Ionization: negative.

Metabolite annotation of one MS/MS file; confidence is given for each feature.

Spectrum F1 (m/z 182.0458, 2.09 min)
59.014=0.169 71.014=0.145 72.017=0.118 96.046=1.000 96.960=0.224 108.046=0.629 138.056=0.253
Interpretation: Composition C8H8NO4-; not identified further.
Annotated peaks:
  59.014: C2H3O2-
  71.014: C3H3O2-
  96.046: C5H6NO- (loss of C3H2O3)
  108.046: C6H6NO- (loss of C2H2O3)
  138.056: C7H8NO2- (loss of CO2)

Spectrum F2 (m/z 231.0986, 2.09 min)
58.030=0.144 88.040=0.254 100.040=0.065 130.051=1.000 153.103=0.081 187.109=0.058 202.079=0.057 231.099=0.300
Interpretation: Composition C9H15N2O5-; not identified further.
Annotated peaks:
  58.030: C2H4NO-
  88.040: C3H6NO2-
  100.040: C4H6NO2-
  130.051: C5H8NO3-
  153.103: C8H13N2O- (loss of CH2O4)
  187.109: C8H15N2O3- (loss of CO2)
  231.099: C9H15N2O5- precursor

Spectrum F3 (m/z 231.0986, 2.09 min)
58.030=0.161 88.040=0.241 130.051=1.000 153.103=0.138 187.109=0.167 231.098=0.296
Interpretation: Composition C9H15N2O5-; not identified further.
Annotated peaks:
  58.030: C2H4NO-
  88.040: C3H6NO2-
  130.051: C5H8NO3-
  153.103: C8H13N2O- (loss of CH2O4)
  187.109: C8H15N2O3- (loss of CO2)
  231.098: C9H15N2O5- precursor

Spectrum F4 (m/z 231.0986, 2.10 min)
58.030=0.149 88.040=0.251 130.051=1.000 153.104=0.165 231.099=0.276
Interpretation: C9H15N2O5-; most likely C9H16N2O5 as [M-H]-. No structure assigned.
Annotated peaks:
  58.030: C2H4NO-
  88.040: C3H6NO2-
  130.051: C5H8NO3-
  153.104: C8H13N2O- (loss of CH2O4)
  231.099: C9H15N2O5- precursor

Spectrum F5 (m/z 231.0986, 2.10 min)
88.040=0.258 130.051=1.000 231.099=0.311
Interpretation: C9H15N2O5-; most likely C9H16N2O5 as [M-H]-. No structure assigned.
Annotated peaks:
  88.040: C3H6NO2-
  130.051: C5H8NO3-
  231.099: C9H15N2O5- precursor

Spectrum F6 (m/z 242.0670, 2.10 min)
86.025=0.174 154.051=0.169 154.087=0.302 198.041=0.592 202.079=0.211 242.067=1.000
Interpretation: Composition C10H12NO6-; not identified further. Likely class: Carboxylic acids and derivatives.
Annotated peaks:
  86.025: C3H4NO2-
  154.051: C7H8NO3- (loss of C3H4O3)
  154.087: C8H12NO2- (loss of C2O4)
  198.041: C8H8NO5- (loss of C2H4O)
  242.067: C10H12NO6- precursor

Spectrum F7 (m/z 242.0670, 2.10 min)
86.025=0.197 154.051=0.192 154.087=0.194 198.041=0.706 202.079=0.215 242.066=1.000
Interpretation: Composition C10H12NO6-; not identified further. Likely class: Carboxylic acids and derivatives.
Annotated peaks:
  86.025: C3H4NO2-
  154.051: C7H8NO3- (loss of C3H4O3)
  154.087: C8H12NO2- (loss of C2O4)
  198.041: C8H8NO5- (loss of C2H4O)
  242.066: C10H12NO6- precursor

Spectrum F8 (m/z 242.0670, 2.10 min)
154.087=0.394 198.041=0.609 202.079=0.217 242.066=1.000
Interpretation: Composition C10H12NO6-; not identified further. Likely class: Carboxylic acids and derivatives.
Annotated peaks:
  154.087: C8H12NO2- (loss of C2O4)
  198.041: C8H8NO5- (loss of C2H4O)
  242.066: C10H12NO6- precursor

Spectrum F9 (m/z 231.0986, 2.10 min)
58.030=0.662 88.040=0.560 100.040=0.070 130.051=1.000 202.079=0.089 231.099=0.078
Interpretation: C9H15N2O5-; most likely C9H16N2O5 as [M-H]-. No structure assigned.
Annotated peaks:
  58.030: C2H4NO-
  88.040: C3H6NO2-
  100.040: C4H6NO2-
  130.051: C5H8NO3-
  231.099: C9H15N2O5- precursor

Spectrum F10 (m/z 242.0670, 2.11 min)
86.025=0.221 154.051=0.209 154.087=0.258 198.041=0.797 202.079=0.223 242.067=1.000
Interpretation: Composition C10H12NO6-; not identified further.
Annotated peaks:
  86.025: C3H4NO2-
  154.051: C7H8NO3- (loss of C3H4O3)
  154.087: C8H12NO2- (loss of C2O4)
  198.041: C8H8NO5- (loss of C2H4O)
  242.067: C10H12NO6- precursor

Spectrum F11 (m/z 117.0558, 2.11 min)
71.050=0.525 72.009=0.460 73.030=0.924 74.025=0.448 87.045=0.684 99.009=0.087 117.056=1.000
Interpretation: Composition C5H9O3-; not identified further.
Annotated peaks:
  71.050: C4H7O- (loss of CH2O2)
  73.030: C3H5O2- (loss of C2H4O)
  87.045: C4H7O2- (loss of CH2O)
  117.056: C5H9O3- precursor

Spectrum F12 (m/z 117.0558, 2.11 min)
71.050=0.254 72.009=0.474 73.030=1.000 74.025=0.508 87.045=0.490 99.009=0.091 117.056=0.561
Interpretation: Composition C5H9O3-; not identified further.
Annotated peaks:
  71.050: C4H7O- (loss of CH2O2)
  73.030: C3H5O2- (loss of C2H4O)
  87.045: C4H7O2- (loss of CH2O)
  117.056: C5H9O3- precursor

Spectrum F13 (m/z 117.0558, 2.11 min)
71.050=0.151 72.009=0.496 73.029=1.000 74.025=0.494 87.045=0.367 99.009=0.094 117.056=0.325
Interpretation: Composition C5H9O3-; not identified further.
Annotated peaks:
  71.050: C4H7O- (loss of CH2O2)
  73.029: C3H5O2- (loss of C2H4O)
  87.045: C4H7O2- (loss of CH2O)
  117.056: C5H9O3- precursor

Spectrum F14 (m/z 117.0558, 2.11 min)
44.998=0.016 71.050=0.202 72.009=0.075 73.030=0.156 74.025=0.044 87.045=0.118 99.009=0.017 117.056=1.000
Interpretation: Composition C5H9O3-; not identified further.
Annotated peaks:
  44.998: CHO2- (loss of C4H8O)
  71.050: C4H7O- (loss of CH2O2)
  73.030: C3H5O2- (loss of C2H4O)
  87.045: C4H7O2- (loss of CH2O)
  117.056: C5H9O3- precursor

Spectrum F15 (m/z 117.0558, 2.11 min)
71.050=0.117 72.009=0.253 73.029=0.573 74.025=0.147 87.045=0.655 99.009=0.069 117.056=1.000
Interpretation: Composition C5H9O3-; not identified further.
Annotated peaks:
  71.050: C4H7O- (loss of CH2O2)
  73.029: C3H5O2- (loss of C2H4O)
  87.045: C4H7O2- (loss of CH2O)
  117.056: C5H9O3- precursor

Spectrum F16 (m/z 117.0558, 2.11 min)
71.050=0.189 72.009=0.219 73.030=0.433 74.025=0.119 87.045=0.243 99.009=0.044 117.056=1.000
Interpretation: Composition C5H9O3-; not identified further.
Annotated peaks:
  71.050: C4H7O- (loss of CH2O2)
  73.030: C3H5O2- (loss of C2H4O)
  87.045: C4H7O2- (loss of CH2O)
  117.056: C5H9O3- precursor

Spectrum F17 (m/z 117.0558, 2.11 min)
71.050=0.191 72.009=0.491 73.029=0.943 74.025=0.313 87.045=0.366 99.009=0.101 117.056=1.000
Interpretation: Composition C5H9O3-; not identified further.
Annotated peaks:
  71.050: C4H7O- (loss of CH2O2)
  73.029: C3H5O2- (loss of C2H4O)
  87.045: C4H7O2- (loss of CH2O)
  117.056: C5H9O3- precursor

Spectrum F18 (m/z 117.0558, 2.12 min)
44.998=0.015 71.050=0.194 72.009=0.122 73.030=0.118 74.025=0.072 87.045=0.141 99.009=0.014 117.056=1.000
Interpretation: Composition C5H9O3-; not identified further.
Annotated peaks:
  44.998: CHO2- (loss of C4H8O)
  71.050: C4H7O- (loss of CH2O2)
  73.030: C3H5O2- (loss of C2H4O)
  87.045: C4H7O2- (loss of CH2O)
  117.056: C5H9O3- precursor

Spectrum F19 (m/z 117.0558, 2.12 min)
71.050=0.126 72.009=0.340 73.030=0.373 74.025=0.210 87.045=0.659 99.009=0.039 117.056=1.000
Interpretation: Composition C5H9O3-; not identified further.
Annotated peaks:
  71.050: C4H7O- (loss of CH2O2)
  73.030: C3H5O2- (loss of C2H4O)
  87.045: C4H7O2- (loss of CH2O)
  117.056: C5H9O3- precursor

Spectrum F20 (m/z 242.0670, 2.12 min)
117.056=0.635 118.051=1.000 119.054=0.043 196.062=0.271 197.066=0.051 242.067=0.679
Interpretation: Composition C10H12NO6-; not identified further.
Annotated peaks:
  117.056: C5H9O3-
  118.051: C4H8NO3-
  196.062: C9H10NO4- (loss of CH2O2)
  242.067: C10H12NO6- precursor

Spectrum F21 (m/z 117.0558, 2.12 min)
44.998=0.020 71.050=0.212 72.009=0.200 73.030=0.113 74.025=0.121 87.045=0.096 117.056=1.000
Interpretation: Composition C5H9O3-; not identified further.
Annotated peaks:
  44.998: CHO2- (loss of C4H8O)
  71.050: C4H7O- (loss of CH2O2)
  73.030: C3H5O2- (loss of C2H4O)
  87.045: C4H7O2- (loss of CH2O)
  117.056: C5H9O3- precursor

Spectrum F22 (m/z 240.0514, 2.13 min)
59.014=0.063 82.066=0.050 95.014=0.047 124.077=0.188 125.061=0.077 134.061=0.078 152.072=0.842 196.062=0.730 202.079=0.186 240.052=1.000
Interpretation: Composition C10H10NO6-; not identified further.
Annotated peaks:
  59.014: C2H3O2-
  95.014: C5H3O2-
  124.077: C7H10NO-
  125.061: C7H9O2-
  134.061: C8H8NO-
  152.072: C8H10NO2- (loss of C2O4)
  196.062: C9H10NO4- (loss of CO2)
  240.052: C10H10NO6- precursor

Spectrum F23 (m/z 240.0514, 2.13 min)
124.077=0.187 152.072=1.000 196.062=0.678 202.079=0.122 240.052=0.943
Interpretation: C10H10NO6-; most likely C10H11NO6 as [M-H]-. No structure assigned.
Annotated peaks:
  124.077: C7H10NO-
  152.072: C8H10NO2- (loss of C2O4)
  196.062: C9H10NO4- (loss of CO2)
  240.052: C10H10NO6- precursor

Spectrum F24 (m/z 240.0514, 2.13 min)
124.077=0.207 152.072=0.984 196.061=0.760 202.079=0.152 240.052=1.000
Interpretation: C10H10NO6-; most likely C10H11NO6 as [M-H]-. No structure assigned.
Annotated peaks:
  124.077: C7H10NO-
  152.072: C8H10NO2- (loss of C2O4)
  196.061: C9H10NO4- (loss of CO2)
  240.052: C10H10NO6- precursor

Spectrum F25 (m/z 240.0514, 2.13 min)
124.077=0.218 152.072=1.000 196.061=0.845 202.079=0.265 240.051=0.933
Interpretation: C10H10NO6-; most likely C10H11NO6 as [M-H]-. No structure assigned.
Annotated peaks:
  124.077: C7H10NO-
  152.072: C8H10NO2- (loss of C2O4)
  196.061: C9H10NO4- (loss of CO2)
  240.051: C10H10NO6- precursor

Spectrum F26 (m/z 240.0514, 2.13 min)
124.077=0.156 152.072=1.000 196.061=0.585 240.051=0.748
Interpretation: C10H10NO6-; most likely C10H11NO6 as [M-H]-. No structure assigned.
Annotated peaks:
  124.077: C7H10NO-
  152.072: C8H10NO2- (loss of C2O4)
  196.061: C9H10NO4- (loss of CO2)
  240.051: C10H10NO6- precursor

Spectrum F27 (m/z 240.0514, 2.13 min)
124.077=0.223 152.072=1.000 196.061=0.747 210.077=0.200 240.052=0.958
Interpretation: C10H10NO6-; most likely C10H11NO6 as [M-H]-. No structure assigned.
Annotated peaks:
  124.077: C7H10NO-
  152.072: C8H10NO2- (loss of C2O4)
  196.061: C9H10NO4- (loss of CO2)
  240.052: C10H10NO6- precursor

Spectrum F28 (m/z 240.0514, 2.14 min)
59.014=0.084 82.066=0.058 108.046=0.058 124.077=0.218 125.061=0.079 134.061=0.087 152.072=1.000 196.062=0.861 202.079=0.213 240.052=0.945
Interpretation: Composition C10H10NO6-; not identified further.
Annotated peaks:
  59.014: C2H3O2-
  108.046: C6H6NO-
  124.077: C7H10NO-
  125.061: C7H9O2-
  134.061: C8H8NO-
  152.072: C8H10NO2- (loss of C2O4)
  196.062: C9H10NO4- (loss of CO2)
  240.052: C10H10NO6- precursor

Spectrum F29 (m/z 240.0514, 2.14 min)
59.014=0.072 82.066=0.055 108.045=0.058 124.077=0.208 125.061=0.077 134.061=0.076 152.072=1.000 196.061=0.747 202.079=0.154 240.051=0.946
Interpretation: Composition C10H10NO6-; not identified further.
Annotated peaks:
  59.014: C2H3O2-
  108.045: C6H6NO-
  124.077: C7H10NO-
  125.061: C7H9O2-
  134.061: C8H8NO-
  152.072: C8H10NO2- (loss of C2O4)
  196.061: C9H10NO4- (loss of CO2)
  240.051: C10H10NO6- precursor

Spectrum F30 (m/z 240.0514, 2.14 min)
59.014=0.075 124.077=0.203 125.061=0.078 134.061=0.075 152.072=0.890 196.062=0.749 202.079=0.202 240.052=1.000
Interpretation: Composition C10H10NO6-; not identified further.
Annotated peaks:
  59.014: C2H3O2-
  124.077: C7H10NO-
  125.061: C7H9O2-
  134.061: C8H8NO-
  152.072: C8H10NO2- (loss of C2O4)
  196.062: C9H10NO4- (loss of CO2)
  240.052: C10H10NO6- precursor

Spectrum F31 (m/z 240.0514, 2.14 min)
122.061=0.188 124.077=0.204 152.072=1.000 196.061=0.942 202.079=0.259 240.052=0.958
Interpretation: Composition C10H10NO6-; not identified further.
Annotated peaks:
  122.061: C7H8NO-
  124.077: C7H10NO-
  152.072: C8H10NO2- (loss of C2O4)
  196.061: C9H10NO4- (loss of CO2)
  240.052: C10H10NO6- precursor

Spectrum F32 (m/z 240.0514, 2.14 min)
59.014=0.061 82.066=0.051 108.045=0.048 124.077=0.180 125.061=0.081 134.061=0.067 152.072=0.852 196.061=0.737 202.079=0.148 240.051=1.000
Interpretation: Composition C10H10NO6-; not identified further.
Annotated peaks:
  59.014: C2H3O2-
  108.045: C6H6NO-
  124.077: C7H10NO-
  125.061: C7H9O2-
  134.061: C8H8NO-
  152.072: C8H10NO2- (loss of C2O4)
  196.061: C9H10NO4- (loss of CO2)
  240.051: C10H10NO6- precursor

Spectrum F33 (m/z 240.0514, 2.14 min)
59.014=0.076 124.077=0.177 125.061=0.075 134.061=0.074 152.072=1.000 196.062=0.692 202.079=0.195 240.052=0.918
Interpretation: Composition C10H10NO6-; not identified further.
Annotated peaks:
  59.014: C2H3O2-
  124.077: C7H10NO-
  125.061: C7H9O2-
  134.061: C8H8NO-
  152.072: C8H10NO2- (loss of C2O4)
  196.062: C9H10NO4- (loss of CO2)
  240.052: C10H10NO6- precursor

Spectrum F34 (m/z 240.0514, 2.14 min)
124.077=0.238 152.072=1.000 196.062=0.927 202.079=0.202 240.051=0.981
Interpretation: C10H10NO6-; most likely C10H11NO6 as [M-H]-. No structure assigned.
Annotated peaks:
  124.077: C7H10NO-
  152.072: C8H10NO2- (loss of C2O4)
  196.062: C9H10NO4- (loss of CO2)
  240.051: C10H10NO6- precursor

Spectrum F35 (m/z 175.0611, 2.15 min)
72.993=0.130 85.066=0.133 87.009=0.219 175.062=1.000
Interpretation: Composition C7H11O5-; not identified further.
Annotated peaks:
  72.993: C2HO3-
  85.066: C5H9O- (loss of C2H2O4)
  87.009: C3H3O3- (loss of C4H8O2)
  175.062: C7H11O5- precursor

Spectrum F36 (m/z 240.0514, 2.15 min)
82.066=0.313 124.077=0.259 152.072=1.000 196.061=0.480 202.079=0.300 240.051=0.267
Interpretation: Composition C10H10NO6-; not identified further.
Annotated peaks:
  124.077: C7H10NO-
  152.072: C8H10NO2- (loss of C2O4)
  196.061: C9H10NO4- (loss of CO2)
  240.051: C10H10NO6- precursor

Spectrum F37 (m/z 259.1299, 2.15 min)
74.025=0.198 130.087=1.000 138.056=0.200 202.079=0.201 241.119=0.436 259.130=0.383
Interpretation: C11H19N2O5-; most likely C11H20N2O5 as [M-H]-. No structure assigned. Likely class: Carboxylic acids and derivatives.
Candidates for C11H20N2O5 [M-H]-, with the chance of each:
  gamma-Glutamylleucine, CC(C)CC(NC(=O)CCC(N)C(=O)O)C(=O)O, p=0.40
  Glu-Leu, CC(C)CC(NC(=O)C(N)CCC(=O)O)C(=O)O, p=0.09
  gamma-Glu-Ile, CCC(C)C(NC(=O)CCC(N)C(=O)O)C(=O)O, p=0.09
  something else, p=0.42
Annotated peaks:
  74.025: C2H4NO2-
  130.087: C6H12NO2-
  138.056: C7H8NO2-
  241.119: C11H17N2O4- (loss of H2O)
  259.130: C11H19N2O5- precursor

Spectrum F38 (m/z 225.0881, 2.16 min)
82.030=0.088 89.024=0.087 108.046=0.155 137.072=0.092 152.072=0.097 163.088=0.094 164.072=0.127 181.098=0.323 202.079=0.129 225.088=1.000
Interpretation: C10H13N2O4-; most likely C10H14N2O4 as [M-H]-. No structure assigned.
Candidates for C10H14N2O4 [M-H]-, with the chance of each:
  Porphobilinogen, NCc1[nH]cc(CCC(=O)O)c1CC(=O)O, p=0.13
  CC(O)C1C(=O)N2C(C(=O)O)=C(CN)CC12 (in silico), p=0.03
  something else, p=0.84
Annotated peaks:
  82.030: C4H4NO-
  89.024: C3H5O3-
  108.046: C6H6NO-
  137.072: C7H9N2O- (loss of C3H4O3)
  152.072: C8H10NO2- (loss of C2H3NO2)
  163.088: C9H11N2O- (loss of CH2O3)
  164.072: C9H10NO2- (loss of CH3NO2)
  181.098: C9H13N2O2- (loss of CO2)
  225.088: C10H13N2O4- precursor
